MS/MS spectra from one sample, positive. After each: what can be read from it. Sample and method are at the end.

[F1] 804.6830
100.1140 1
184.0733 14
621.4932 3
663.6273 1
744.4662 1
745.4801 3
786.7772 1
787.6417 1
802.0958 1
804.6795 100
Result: [M+H]+ of PC O-38:0, C46H94NO7P (rule-based lipid annotation). tR 530 s.
Fragment ions: 184.0733 C5H15NO4P+; 804.6795 precursor

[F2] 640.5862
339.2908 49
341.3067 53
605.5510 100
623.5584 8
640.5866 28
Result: [M+NH4]+ of DG 18:0_18:1, C39H74O5 (rule-based lipid annotation). tR 512 s.
Fragment ions: 339.2908 C21H39O3+; 341.3067 C21H41O3+; 605.5510 C39H73O4+; 623.5584 C39H75O5+; 640.5866 precursor

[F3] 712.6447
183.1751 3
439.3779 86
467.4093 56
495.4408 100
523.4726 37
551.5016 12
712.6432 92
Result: triacylglycerol; TG 40:0; C43H82O6; [M+NH4]+. tR 571 s.
Fragment ions: 439.3779 C27H51O4+; 467.4093 C29H55O4+; 495.4408 C31H59O4+; 523.4726 C33H63O4+; 551.5016 C35H67O4+; 712.6432 precursor

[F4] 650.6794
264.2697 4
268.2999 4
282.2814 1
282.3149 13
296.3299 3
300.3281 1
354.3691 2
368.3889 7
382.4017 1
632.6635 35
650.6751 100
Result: Unassigned. tR 571 s.

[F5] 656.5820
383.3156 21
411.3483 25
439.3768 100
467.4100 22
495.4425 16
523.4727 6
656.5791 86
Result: Level 3: TG 36:0 | C39H74O6 | [M+NH4]+. Sum composition; the individual chains are not resolved. tR 527 s.
Fragment ions: 383.3156 C23H43O4+; 411.3483 C25H47O4+; 439.3768 C27H51O4+; 467.4100 C29H55O4+; 495.4425 C31H59O4+; 523.4727 C33H63O4+; 656.5791 precursor

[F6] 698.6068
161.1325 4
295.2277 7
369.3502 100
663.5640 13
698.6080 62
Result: Ion C45H80NO4+, likely [M+NH4]+ of C45H76O4; structure open. Confidence 0.97. tR 519 s.
Fragment ions: 295.2277 C18H31O3+; 369.3502 C27H45+; 698.6080 precursor

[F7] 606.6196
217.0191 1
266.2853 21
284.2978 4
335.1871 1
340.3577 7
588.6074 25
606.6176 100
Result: Ion formula C40H80NO2+; adduct and structure open. Likely class: Sphingolipids. Confidence 1.00. tR 521 s.
Fragment ions: 266.2853 C18H36N+; 340.3577 C22H46NO+; 588.6074 C40H78NO+; 606.6176 precursor

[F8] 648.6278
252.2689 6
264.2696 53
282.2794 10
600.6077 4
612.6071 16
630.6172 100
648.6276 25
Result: Lipid: Cer 18:1;O2/24:1 (C42H81NO3, [M+H]+). Double-bond positions are not determined. tR 512 s.
Fragment ions: 252.2689 C17H34N+; 264.2696 C18H34N+; 282.2794 C18H36NO+; 600.6077 C41H78NO+; 612.6071 C42H78NO+; 630.6172 C42H80NO2+; 648.6276 precursor

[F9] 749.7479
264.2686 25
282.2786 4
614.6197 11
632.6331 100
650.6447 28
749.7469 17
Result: [M+NH4]+ of Cer 48:2;O2, C48H93NO3. Confidence 0.91. tR 538 s.
Fragment ions: 264.2686 C18H34N+; 632.6331 C42H82NO2+; 650.6447 C42H84NO3+; 749.7469 precursor

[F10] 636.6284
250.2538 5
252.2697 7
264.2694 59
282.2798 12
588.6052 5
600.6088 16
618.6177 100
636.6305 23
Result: [M+H]+ of Cer 18:1;O2/23:0, C41H81NO3 (rule-based lipid annotation). tR 524 s.
Fragment ions: 250.2538 C17H32N+; 252.2697 C17H34N+; 264.2694 C18H34N+; 282.2798 C18H36NO+; 588.6052 C40H78NO+; 600.6088 C41H78NO+; 618.6177 C41H80NO2+; 636.6305 precursor

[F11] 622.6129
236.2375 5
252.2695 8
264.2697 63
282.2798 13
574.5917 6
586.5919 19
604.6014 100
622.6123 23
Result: [M+H]+ of Cer 18:1;O2/22:0, C40H79NO3 (rule-based lipid annotation). Double-bond positions are not determined. tR 512 s.
Fragment ions: 236.2375 C16H30N+; 252.2695 C17H34N+; 264.2697 C18H34N+; 282.2798 C18H36NO+; 574.5917 C39H76NO+; 586.5919 C40H76NO+; 604.6014 C40H78NO2+; 622.6123 precursor

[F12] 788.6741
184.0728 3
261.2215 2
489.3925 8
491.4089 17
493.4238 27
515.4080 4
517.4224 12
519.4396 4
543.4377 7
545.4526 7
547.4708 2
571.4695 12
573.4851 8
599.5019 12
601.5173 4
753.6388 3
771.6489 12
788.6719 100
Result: [M+NH4]+ of TG 46:4, C49H86O6 (rule-based lipid annotation). Sum composition; the individual chains are not resolved. tR 569 s.
Fragment ions: 261.2215 C18H29O+; 489.3925 C31H53O4+; 491.4089 C31H55O4+; 493.4238 C31H57O4+; 515.4080 C33H55O4+; 519.4396 C33H59O4+; 547.4708 C35H63O4+; 571.4695 C37H63O4+; 573.4851 C37H65O4+; 599.5019 C39H67O4+; 601.5173 C39H69O4+; 753.6388 C49H85O5+; 771.6489 C49H87O6+; 788.6719 precursor

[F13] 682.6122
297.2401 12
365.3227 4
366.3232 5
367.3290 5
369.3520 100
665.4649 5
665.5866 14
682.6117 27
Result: [M+NH4]+ of CE 18:2;O, C45H76O3. Confidence 0.97. tR 583 s.
Fragment ions: 369.3520 C27H45+; 665.5866 C45H77O3+; 682.6117 precursor

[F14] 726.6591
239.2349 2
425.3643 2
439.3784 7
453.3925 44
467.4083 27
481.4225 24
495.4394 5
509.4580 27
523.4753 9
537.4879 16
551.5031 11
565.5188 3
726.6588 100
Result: [M+NH4]+ of TG 41:0, C44H84O6 (rule-based lipid annotation). tR 581 s.
Fragment ions: 439.3784 C27H51O4+; 453.3925 C28H53O4+; 467.4083 C29H55O4+; 495.4394 C31H59O4+; 509.4580 C32H61O4+; 523.4753 C33H63O4+; 537.4879 C34H65O4+; 551.5031 C35H67O4+; 565.5188 C36H69O4+; 726.6588 precursor

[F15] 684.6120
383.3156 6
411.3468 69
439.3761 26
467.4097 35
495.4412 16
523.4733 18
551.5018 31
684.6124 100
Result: [M+NH4]+ of TG 38:0, C41H78O6 (rule-based lipid annotation). Only the total of carbons and double bonds is known. tR 553 s.
Fragment ions: 383.3156 C23H43O4+; 411.3468 C25H47O4+; 439.3761 C27H51O4+; 467.4097 C29H55O4+; 495.4412 C31H59O4+; 523.4733 C33H63O4+; 551.5018 C35H67O4+; 684.6124 precursor

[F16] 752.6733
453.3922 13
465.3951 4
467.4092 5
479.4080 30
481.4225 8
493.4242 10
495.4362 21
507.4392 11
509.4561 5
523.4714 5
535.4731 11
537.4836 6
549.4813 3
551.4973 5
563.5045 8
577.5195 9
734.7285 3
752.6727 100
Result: Level 3: TG 43:1 | C46H86O6 | [M+NH4]+. Only the total of carbons and double bonds is known. tR 586 s.
Fragment ions: 453.3922 C28H53O4+; 465.3951 C29H53O4+; 467.4092 C29H55O4+; 479.4080 C30H55O4+; 493.4242 C31H57O4+; 507.4392 C32H59O4+; 509.4561 C32H61O4+; 523.4714 C33H63O4+; 535.4731 C34H63O4+; 563.5045 C36H67O4+; 577.5195 C37H69O4+; 752.6727 precursor

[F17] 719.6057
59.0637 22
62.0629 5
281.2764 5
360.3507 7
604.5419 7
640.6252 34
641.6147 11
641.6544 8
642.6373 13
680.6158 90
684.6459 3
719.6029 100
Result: No confident match or formula. tR 558 s.

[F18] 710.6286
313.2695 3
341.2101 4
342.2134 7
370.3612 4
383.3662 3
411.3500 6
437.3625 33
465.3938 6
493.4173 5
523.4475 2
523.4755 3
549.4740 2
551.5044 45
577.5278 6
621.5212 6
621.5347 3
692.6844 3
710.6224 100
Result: Level 3: TG 40:1 | C43H80O6 | [M+NH4]+. Only the total of carbons and double bonds is known. tR 566 s.
Fragment ions: 383.3662 C28H47+; 411.3500 C25H47O4+; 437.3625 C27H49O4+; 465.3938 C29H53O4+; 493.4173 C30H55NO4+•; 523.4755 C33H63O4+; 551.5044 C35H67O4+

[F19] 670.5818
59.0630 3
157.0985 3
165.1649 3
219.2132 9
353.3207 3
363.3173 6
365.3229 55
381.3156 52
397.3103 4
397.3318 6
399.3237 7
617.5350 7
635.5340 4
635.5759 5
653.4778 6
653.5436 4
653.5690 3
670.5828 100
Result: No confident match or formula. tR 550 s.

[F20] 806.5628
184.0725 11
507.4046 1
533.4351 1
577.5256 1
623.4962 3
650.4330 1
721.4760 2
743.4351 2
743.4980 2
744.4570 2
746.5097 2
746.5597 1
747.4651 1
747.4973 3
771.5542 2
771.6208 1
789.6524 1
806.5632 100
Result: No annotation. tR 533 s.

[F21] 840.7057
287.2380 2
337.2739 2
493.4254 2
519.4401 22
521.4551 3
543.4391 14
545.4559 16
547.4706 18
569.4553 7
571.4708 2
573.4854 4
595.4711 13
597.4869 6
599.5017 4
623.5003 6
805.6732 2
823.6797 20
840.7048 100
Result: triacylglycerol; TG 50:6; C53H90O6; [M+NH4]+. tR 579 s.
Fragment ions: 287.2380 C20H31O+; 337.2739 C21H37O3+; 493.4254 C31H57O4+; 519.4401 C33H59O4+; 521.4551 C33H61O4+; 543.4391 C35H59O4+; 545.4559 C35H61O4+; 547.4706 C35H63O4+; 569.4553 C37H61O4+; 571.4708 C37H63O4+; 573.4854 C37H65O4+; 595.4711 C39H63O4+; 597.4869 C39H65O4+; 599.5017 C39H67O4+; 805.6732 C53H89O5+; 823.6797 C53H91O6+; 840.7048 precursor

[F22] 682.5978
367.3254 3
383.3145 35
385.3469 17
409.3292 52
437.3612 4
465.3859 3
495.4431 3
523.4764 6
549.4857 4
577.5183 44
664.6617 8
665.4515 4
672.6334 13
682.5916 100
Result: [M+NH4]+ of TG 38:1, C41H76O6 (rule-based lipid annotation). tR 538 s.
Fragment ions: 383.3145 C23H43O4+; 437.3612 C27H49O4+; 495.4431 C31H59O4+; 523.4764 C33H63O4+; 549.4857 C35H65O4+; 577.5183 C37H69O4+; 682.5916 precursor

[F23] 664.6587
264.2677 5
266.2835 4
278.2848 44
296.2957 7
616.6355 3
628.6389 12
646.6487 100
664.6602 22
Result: Ion C43H86NO3+, likely [M+H]+ of C43H85NO3; structure open. Likely class: Sphingolipids. Confidence 0.99. tR 545 s.
Fragment ions: 264.2677 C18H34N+; 266.2835 C18H36N+; 278.2848 C19H36N+; 296.2957 C19H38NO+; 628.6389 C43H82NO+; 646.6487 C43H84NO2+; 664.6602 precursor

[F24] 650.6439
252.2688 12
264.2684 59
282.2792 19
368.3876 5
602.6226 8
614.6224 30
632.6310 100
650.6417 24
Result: Fragments are those of a ceramide. Mass fits Cer 18:1;O2/24:0, C42H83NO3, as [M+H]+. tR 537 s.
Fragment ions: 252.2688 C17H34N+; 264.2684 C18H34N+; 282.2792 C18H36NO+; 368.3876 C24H50NO+; 602.6226 C41H80NO+; 614.6224 C42H80NO+; 632.6310 C42H82NO2+; 650.6417 precursor

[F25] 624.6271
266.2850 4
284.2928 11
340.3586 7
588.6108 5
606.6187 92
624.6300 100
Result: C40H81NO3, seen as [M+H]+: Cer 40:0;O2. Only the total of carbons and double bonds is known. Belongs to ceramide. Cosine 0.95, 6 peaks. tR 521 s.
Fragment ions: 266.2850 C18H36N+; 340.3586 C22H46NO+; 588.6108 C40H78NO+; 606.6187 C40H80NO2+; 624.6300 precursor

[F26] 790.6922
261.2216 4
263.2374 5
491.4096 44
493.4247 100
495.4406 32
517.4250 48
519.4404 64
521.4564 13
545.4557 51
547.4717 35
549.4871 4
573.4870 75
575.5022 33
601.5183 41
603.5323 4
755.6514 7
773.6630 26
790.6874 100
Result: triacylglycerol; TG 46:3; C49H88O6; [M+NH4]+. tR 581 s.
Fragment ions: 261.2216 C18H29O+; 263.2374 C18H31O+; 491.4096 C31H55O4+; 493.4247 C31H57O4+; 495.4406 C31H59O4+; 517.4250 C33H57O4+; 519.4404 C33H59O4+; 521.4564 C33H61O4+; 545.4557 C35H61O4+; 547.4717 C35H63O4+; 549.4871 C35H65O4+; 573.4870 C37H65O4+; 575.5022 C37H67O4+; 601.5183 C39H69O4+; 755.6514 C49H87O5+; 773.6630 C49H89O6+; 790.6874 precursor

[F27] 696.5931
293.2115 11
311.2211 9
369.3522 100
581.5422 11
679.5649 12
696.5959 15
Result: Ion C45H78NO4+, likely [M+NH4]+ of C45H74O4; structure open. Likely class: Steroids and steroid derivatives. Confidence 0.99. tR 532 s.
Fragment ions: 293.2115 C18H29O3+; 311.2211 C18H31O4+; 369.3522 C27H45+; 679.5649 C45H75O4+; 696.5959 precursor

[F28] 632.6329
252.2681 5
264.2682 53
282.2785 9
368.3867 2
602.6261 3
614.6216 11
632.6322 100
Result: Ion formula C42H82NO2+; adduct and structure open. Confidence 1.00. tR 537 s.
Fragment ions: 252.2681 C17H34N+; 264.2682 C18H34N+; 282.2785 C18H36NO+; 602.6261 C41H80NO+; 614.6216 C42H80NO+; 632.6322 precursor

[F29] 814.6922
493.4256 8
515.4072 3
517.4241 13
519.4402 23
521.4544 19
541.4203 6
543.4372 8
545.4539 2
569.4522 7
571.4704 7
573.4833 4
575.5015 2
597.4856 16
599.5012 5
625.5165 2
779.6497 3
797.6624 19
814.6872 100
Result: Lipid: TG 48:5 (C51H88O6, [M+NH4]+). Sum composition; the individual chains are not resolved. tR 574 s.
Fragment ions: 493.4256 C31H57O4+; 515.4072 C33H55O4+; 517.4241 C33H57O4+; 519.4402 C33H59O4+; 521.4544 C33H61O4+; 545.4539 C35H61O4+; 571.4704 C37H63O4+; 575.5015 C37H67O4+; 597.4856 C39H65O4+; 599.5012 C39H67O4+; 625.5165 C41H69O4+; 797.6624 C51H89O6+; 814.6872 precursor

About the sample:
Sample origin: Homo sapiens
Treatment: electroconvulsive therapy
Clinical group: treatment-resistant depression
Method: QTOF positive mode
Material: blood plasma
Time: baseline before first ECT
Title: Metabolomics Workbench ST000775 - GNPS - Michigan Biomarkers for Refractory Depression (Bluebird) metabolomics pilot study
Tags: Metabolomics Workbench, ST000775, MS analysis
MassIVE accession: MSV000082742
